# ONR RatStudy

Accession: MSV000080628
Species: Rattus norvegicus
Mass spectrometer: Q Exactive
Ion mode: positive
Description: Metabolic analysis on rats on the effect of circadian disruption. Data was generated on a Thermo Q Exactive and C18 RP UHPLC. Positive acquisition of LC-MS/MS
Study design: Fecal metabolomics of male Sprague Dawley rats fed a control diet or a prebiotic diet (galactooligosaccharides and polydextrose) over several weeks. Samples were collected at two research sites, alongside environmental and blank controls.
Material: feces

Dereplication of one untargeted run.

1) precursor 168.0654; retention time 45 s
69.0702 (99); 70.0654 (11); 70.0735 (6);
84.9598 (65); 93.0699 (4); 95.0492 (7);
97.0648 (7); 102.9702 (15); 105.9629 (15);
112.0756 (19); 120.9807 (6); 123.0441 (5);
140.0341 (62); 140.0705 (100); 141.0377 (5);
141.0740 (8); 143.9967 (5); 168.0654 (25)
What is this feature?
Ion formula C8H10NO3+; adduct and structure open.
Peak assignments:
m/z 168.0654 precursor
m/z 140.0705 C7H10NO2+ (loss of CO)
m/z 140.0341 C6H6NO3+ (loss of C2H4)
m/z 123.0441 C7H7O2+ (loss of CH3NO)
m/z 112.0756 C6H10NO+ (loss of C2O2)
m/z 97.0648 C6H9O+ (loss of C2HNO2)
m/z 95.0492 C6H7O+ (loss of C2H3NO2)
m/z 93.0699 C7H9+ (loss of CHNO3)
m/z 70.0654 C4H8N+ (loss of C4H2O3)
m/z 69.0702 C5H9+ (loss of C3HNO3)

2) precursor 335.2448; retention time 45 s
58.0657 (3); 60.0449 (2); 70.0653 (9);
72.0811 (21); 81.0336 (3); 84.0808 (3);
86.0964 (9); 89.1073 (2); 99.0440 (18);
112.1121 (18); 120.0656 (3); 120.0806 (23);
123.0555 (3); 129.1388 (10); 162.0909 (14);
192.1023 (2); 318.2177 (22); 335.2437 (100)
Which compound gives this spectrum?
Best formula C18H30N4O2 as [M+H]+; not identified further.
Peak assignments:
m/z 335.2437 precursor
m/z 318.2177 C18H28N3O2+ (loss of NH3)
m/z 192.1023 C11H14NO2+ (loss of C7H17N3)
m/z 162.0909 C10H12NO+ (loss of C8H19N3O)
m/z 129.1388 C7H17N2+
m/z 123.0555 C6H7N2O+
m/z 120.0806 C8H10N+
m/z 112.1121 C7H14N+
m/z 99.0440 C5H7O2+
m/z 89.1073 C4H13N2+
m/z 86.0964 C5H12N+
m/z 84.0808 C5H10N+
m/z 81.0336 C5H5O+
m/z 72.0811 C4H10N+
m/z 70.0653 C4H8N+
m/z 60.0449 C2H6NO+
m/z 58.0657 C3H8N+

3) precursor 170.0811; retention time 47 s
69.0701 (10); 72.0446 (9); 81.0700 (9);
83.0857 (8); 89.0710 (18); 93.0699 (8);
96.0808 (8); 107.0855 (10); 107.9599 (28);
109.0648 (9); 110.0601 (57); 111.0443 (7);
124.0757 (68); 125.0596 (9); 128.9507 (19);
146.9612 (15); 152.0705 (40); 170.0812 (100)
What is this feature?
Ion formula C8H12NO3+; adduct and structure open.
Peak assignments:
m/z 170.0812 precursor
m/z 152.0705 C8H10NO2+ (loss of H2O)
m/z 125.0596 C7H9O2+ (loss of CH3NO)
m/z 124.0757 C7H10NO+ (loss of CH2O2)
m/z 111.0443 C6H7O2+ (loss of C2H5NO)
m/z 110.0601 C6H8NO+ (loss of C2H4O2)
m/z 109.0648 C7H9O+ (loss of CH3NO2)
m/z 96.0808 C6H10N+ (loss of C2H2O3)
m/z 93.0699 C7H9+ (loss of CH3NO3)
m/z 83.0857 C6H11+ (loss of C2HNO3)
m/z 81.0700 C6H9+ (loss of C2H3NO3)
m/z 72.0446 C3H6NO+ (loss of C5H6O2)
m/z 69.0701 C5H9+ (loss of C3H3NO3)

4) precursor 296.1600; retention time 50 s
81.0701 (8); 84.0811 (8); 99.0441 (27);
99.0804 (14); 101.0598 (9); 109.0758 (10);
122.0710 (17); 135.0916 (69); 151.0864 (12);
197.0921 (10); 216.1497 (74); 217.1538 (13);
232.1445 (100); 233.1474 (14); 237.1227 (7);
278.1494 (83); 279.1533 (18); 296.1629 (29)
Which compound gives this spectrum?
Ion formula probably C14H22N3O4+.
Peak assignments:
m/z 296.1629 precursor
m/z 278.1494 C14H20N3O3+ (loss of H2O)
m/z 237.1227 C12H17N2O3+ (loss of C2H5NO)
m/z 232.1445 C13H18N3O+ (loss of CH2O2 + H2O)
m/z 216.1497 C13H18N3+ (loss of CH4O4)
m/z 197.0921 C9H13N2O3+ (loss of C5H9NO)
m/z 151.0864 C8H11N2O+ (loss of C6H11NO3)
m/z 135.0916 C8H11N2+ (loss of C6H11NO4)
m/z 122.0710 C6H8N3+ (loss of C8H14O4)
m/z 109.0758 C6H9N2+ (loss of C8H13NO4)
m/z 101.0598 C5H9O2+ (loss of C9H13N3O2)
m/z 99.0804 C6H11O+ (loss of C8H11N3O3)
m/z 99.0441 C5H7O2+ (loss of C9H15N3O2)
m/z 84.0811 C5H10N+
m/z 81.0701 C6H9+

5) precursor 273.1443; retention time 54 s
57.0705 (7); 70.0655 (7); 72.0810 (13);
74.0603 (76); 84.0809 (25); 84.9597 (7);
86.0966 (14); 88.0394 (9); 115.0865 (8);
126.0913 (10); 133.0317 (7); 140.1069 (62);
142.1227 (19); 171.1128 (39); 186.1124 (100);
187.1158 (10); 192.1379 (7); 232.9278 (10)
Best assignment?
Likely formula C12H20N2O5 ([M+H]+, ion C12H21N2O5+). Likely class: Carboxylic acids and derivatives.
Peak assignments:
m/z 186.1124 C9H16NO3+ (loss of C3H5NO2)
m/z 171.1128 C8H15N2O2+ (loss of C4H6O3)
m/z 142.1227 C8H16NO+ (loss of C4H5NO4)
m/z 140.1069 C8H14NO+ (loss of C4H7NO4)
m/z 126.0913 C7H12NO+ (loss of C5H9NO4)
m/z 115.0865 C5H11N2O+ (loss of C7H10O4)
m/z 88.0394 C3H6NO2+ (loss of C9H15NO3)
m/z 86.0966 C5H12N+ (loss of C7H9NO5)
m/z 84.0809 C5H10N+ (loss of C7H11NO5)
m/z 74.0603 C3H8NO+ (loss of C9H13NO4)
m/z 72.0810 C4H10N+
m/z 70.0655 C4H8N+
m/z 57.0705 C4H9+

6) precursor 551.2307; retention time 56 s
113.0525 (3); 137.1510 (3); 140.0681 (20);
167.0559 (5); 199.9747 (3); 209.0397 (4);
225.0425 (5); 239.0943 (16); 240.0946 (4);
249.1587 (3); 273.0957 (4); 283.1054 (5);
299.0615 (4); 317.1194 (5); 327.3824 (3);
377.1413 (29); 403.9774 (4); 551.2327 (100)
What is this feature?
Unknown.

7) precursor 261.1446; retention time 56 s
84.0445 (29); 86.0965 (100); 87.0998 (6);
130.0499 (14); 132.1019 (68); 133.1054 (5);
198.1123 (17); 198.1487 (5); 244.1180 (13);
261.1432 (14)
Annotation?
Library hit: gamma-Glutamylleucine; C11H20N2O5; [M+H]+; CC(C)CC(NC(=O)CCC(N)C(=O)O)C(=O)O. Regioisomers cannot be ruled out by MS2. Belongs to Organic acids and derivatives > Carboxylic acids and derivatives.
Peak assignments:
m/z 261.1432 precursor
m/z 244.1180 C11H18NO5+ (loss of NH3)
m/z 198.1123 C10H16NO3+ (loss of CH5NO2)
m/z 132.1019 C6H14NO2+ (loss of C5H7NO3)
m/z 130.0499 C5H8NO3+ (loss of C6H13NO2)
m/z 86.0965 C5H12N+ (loss of C6H9NO5)
m/z 84.0445 C4H6NO+ (loss of C7H15NO4)

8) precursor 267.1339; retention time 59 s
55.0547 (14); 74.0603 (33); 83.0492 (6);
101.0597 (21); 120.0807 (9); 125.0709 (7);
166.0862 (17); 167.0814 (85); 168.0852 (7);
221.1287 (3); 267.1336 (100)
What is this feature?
Likely formula C13H18N2O4 ([M+H]+, ion C13H19N2O4+). Likely class: Carboxylic acids and derivatives.
Chance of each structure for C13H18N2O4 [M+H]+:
H-Thr-Phe-OH, CC(O)C(N)C(=O)NC(Cc1ccccc1)C(=O)O, p=0.30
not listed, p=0.70
Peak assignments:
m/z 267.1336 precursor
m/z 221.1287 C12H17N2O2+ (loss of CH2O2)
m/z 167.0814 C8H11N2O2+ (loss of C5H8O2)
m/z 166.0862 C9H12NO2+ (loss of C4H7NO2)
m/z 125.0709 C6H9N2O+ (loss of C7H10O3)
m/z 120.0807 C8H10N+ (loss of C5H9NO4)
m/z 101.0597 C5H9O2+ (loss of C8H10N2O2)
m/z 83.0492 C5H7O+ (loss of C8H12N2O3)
m/z 74.0603 C3H8NO+ (loss of C10H11NO3)
m/z 55.0547 C4H7+

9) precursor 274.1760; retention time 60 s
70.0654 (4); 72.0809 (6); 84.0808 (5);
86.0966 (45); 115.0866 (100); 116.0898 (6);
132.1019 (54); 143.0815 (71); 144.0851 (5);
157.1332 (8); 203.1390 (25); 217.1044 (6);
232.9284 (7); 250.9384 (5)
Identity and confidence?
Likely formula C12H23N3O4 ([M+H]+, ion C12H24N3O4+).
Chance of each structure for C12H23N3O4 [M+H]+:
Ala-Ala-Leu, CC(C)CC(NC(=O)C(C)NC(=O)C(C)N)C(=O)O, p=0.19
Ala-Ala-Ile, CCC(C)C(NC(=O)C(C)NC(=O)C(C)N)C(=O)O, p=0.14
not listed, p=0.67
Peak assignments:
m/z 203.1390 C9H19N2O3+ (loss of C3H5NO)
m/z 157.1332 C8H17N2O+ (loss of C4H7NO3)
m/z 143.0815 C6H11N2O2+ (loss of C6H13NO2)
m/z 132.1019 C6H14NO2+ (loss of C6H10N2O2)
m/z 115.0866 C5H11N2O+ (loss of C7H13NO3)
m/z 86.0966 C5H12N+ (loss of C7H12N2O4)
m/z 84.0808 C5H10N+ (loss of C7H14N2O4)
m/z 72.0809 C4H10N+
m/z 70.0654 C4H8N+

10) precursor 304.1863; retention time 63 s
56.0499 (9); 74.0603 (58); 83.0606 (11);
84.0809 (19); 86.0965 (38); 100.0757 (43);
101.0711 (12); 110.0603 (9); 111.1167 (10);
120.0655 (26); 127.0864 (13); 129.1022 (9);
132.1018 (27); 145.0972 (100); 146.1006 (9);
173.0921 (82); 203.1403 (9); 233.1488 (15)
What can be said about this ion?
Likely formula C13H25N3O5 ([M+H]+, ion C13H26N3O5+). Likely class: Polypeptides.
Chance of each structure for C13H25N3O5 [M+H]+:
Ala-Thr-Leu, CC(C)CC(NC(=O)C(NC(=O)C(C)N)C(C)O)C(=O)O, p=0.11
Thr-Ala-Leu, CC(C)CC(NC(=O)C(C)NC(=O)C(N)C(C)O)C(=O)O, p=0.06
Ala-Thr-Ile, CCC(C)C(NC(=O)C(NC(=O)C(C)N)C(C)O)C(=O)O, p=0.04
not listed, p=0.79
Peak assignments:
m/z 233.1488 C10H21N2O4+ (loss of C3H5NO)
m/z 203.1403 C9H19N2O3+ (loss of C4H7NO2)
m/z 173.0921 C7H13N2O3+ (loss of C6H13NO2)
m/z 145.0972 C6H13N2O2+ (loss of C7H13NO3)
m/z 132.1018 C6H14NO2+ (loss of C7H12N2O3)
m/z 129.1022 C6H13N2O+ (loss of C7H13NO4)
m/z 127.0864 C6H11N2O+ (loss of C7H15NO4)
m/z 120.0655 C4H10NO3+ (loss of C9H16N2O2)
m/z 111.1167 C8H15+ (loss of C5H11N3O5)
m/z 110.0603 C6H8NO+ (loss of C7H18N2O4)
m/z 101.0711 C4H9N2O+
m/z 100.0757 C5H10NO+
m/z 86.0965 C5H12N+
m/z 84.0809 C5H10N+
m/z 83.0606 C4H7N2+
m/z 74.0603 C3H8NO+
m/z 56.0499 C3H6N+

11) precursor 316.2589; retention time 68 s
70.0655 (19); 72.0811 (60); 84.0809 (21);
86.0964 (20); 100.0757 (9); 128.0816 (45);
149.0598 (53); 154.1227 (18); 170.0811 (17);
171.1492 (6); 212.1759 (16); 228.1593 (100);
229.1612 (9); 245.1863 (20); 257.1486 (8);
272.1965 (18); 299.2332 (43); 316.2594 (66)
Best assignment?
Likely formula C16H33N3O3 ([M+H]+, ion C16H34N3O3+).
Peak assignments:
m/z 316.2594 precursor
m/z 299.2332 C16H31N2O3+ (loss of NH3)
m/z 272.1965 C13H26N3O3+ (loss of C3H8)
m/z 245.1863 C12H25N2O3+ (loss of C4H9N)
m/z 228.1593 C12H22NO3+ (loss of C4H12N2)
m/z 212.1759 C11H22N3O+ (loss of C5H12O2)
m/z 171.1492 C9H19N2O+ (loss of C7H15NO2)
m/z 170.0811 C8H12NO3+ (loss of C8H22N2)
m/z 154.1227 C9H16NO+ (loss of C7H18N2O2)
m/z 149.0598 C9H9O2+ (loss of C7H25N3O)
m/z 128.0816 C5H10N3O+ (loss of C11H24O2)
m/z 100.0757 C5H10NO+
m/z 86.0964 C5H12N+
m/z 84.0809 C5H10N+
m/z 72.0811 C4H10N+
m/z 70.0655 C4H8N+

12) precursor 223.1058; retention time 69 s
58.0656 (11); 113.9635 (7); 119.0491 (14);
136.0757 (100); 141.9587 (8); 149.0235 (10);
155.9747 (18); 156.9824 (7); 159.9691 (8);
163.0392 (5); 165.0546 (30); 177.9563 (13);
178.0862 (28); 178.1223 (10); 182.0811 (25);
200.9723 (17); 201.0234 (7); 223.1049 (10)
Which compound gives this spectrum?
Not annotated.
